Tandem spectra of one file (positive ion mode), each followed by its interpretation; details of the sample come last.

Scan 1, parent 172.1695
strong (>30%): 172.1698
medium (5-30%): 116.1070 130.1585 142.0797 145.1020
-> Ion C10H22NO+, likely [M+H]+ of C10H21NO; structure open. Elutes at 3.9 min.
Candidates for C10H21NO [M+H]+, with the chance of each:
- N,N-Dibutylacetamide, CCCCN(CCCC)C(C)=O, p=29%
- other, p=71%
Peaks:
- 172.1698: C10H22NO+ (precursor)
- 130.1585: C8H20N+ (C2H2O lost)
- 116.1070: C6H14NO+ (C4H8 lost)

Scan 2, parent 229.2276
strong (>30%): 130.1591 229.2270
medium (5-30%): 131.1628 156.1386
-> Ion C13H29N2O+, likely [M+H]+ of C13H28N2O; structure open. Elutes at 4.3 min.
Candidates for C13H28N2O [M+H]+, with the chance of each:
- 1,1,3-tributylurea, CCCCNC(=O)N(CCCC)CCCC, p=14%
- other, p=86%
Peaks:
- 229.2270: C13H29N2O+ (precursor)
- 156.1386: C9H18NO+ (C4H11N lost)
- 130.1591: C8H20N+ (C5H9NO lost)

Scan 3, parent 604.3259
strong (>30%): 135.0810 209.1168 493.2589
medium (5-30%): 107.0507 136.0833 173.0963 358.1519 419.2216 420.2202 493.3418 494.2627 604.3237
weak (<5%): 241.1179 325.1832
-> Ion C36H46NO7+, likely [M+NH4]+ of C36H42O7; structure open. Elutes at 4.6 min.
Candidates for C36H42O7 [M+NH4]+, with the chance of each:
- CC(C)(c1ccc(O)cc1)c1ccc(OCC(O)COc2ccc(C(C)(C)c3ccc(OCC(O)CO)cc3)cc2)cc1, p=44%
- CC(C)(c1ccc(OCC(O)CO)cc1)c1ccc(Oc2ccc(C(C)(C)c3ccc(OCC(O)CO)cc3)cc2)cc1, p=9%
- other, p=47%
Peaks:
- 604.3237: C36H46NO7+ (precursor)
- 493.2589: C30H37O6+
- 419.2216: C27H31O4+
- 209.1168: C12H17O3+
- 173.0963: C12H13O+

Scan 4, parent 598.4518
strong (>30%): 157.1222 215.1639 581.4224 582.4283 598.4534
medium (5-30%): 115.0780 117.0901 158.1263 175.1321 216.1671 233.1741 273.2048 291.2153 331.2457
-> Ion C30H64NO10+, likely [M+NH4]+ of C30H60O10; structure open. Elutes at 4.8 min.
Candidates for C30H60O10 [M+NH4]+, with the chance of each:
- C=CCOCC(C)OCC(C)OCC(C)OCC(C)OCC(C)OCC(C)OCC(C)OCC(C)OCC(C)O (in silico), p=10%
- C=CCOC(C)COC(C)COC(C)COC(C)COC(C)COC(C)COC(C)COC(C)COC(C)CO (in silico), p=5%
- CCC(C)(C)C(=O)OCC(C)OCC(C)OCC(C)OCC(C)OCC(C)OCC(C)OCC(C)OCC(C)O, p=3%
- other, p=82%
Peaks:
- 598.4534: C30H64NO10+ (precursor)
- 581.4224: C30H61O10+ (NH3 lost)
- 291.2153: C15H31O5+
- 273.2048: C15H29O4+
- 233.1741: C12H25O4+
- 215.1639: C12H23O3+
- 175.1321: C9H19O3+
- 157.1222: C9H17O2+
- 117.0901: C6H13O2+

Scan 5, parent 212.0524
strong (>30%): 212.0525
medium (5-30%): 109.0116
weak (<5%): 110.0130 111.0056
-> Composition C13H10NS+; not identified further. Elutes at 4.8 min.
Peaks:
- 212.0525: C13H10NS+ (precursor)
- 109.0116: C6H5S+

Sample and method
Organism: Cyanobacteria
Instrument: maXis
Dataset: Cyanobacteria Plate 32 33 34
Keywords: cyanobacterial extracts
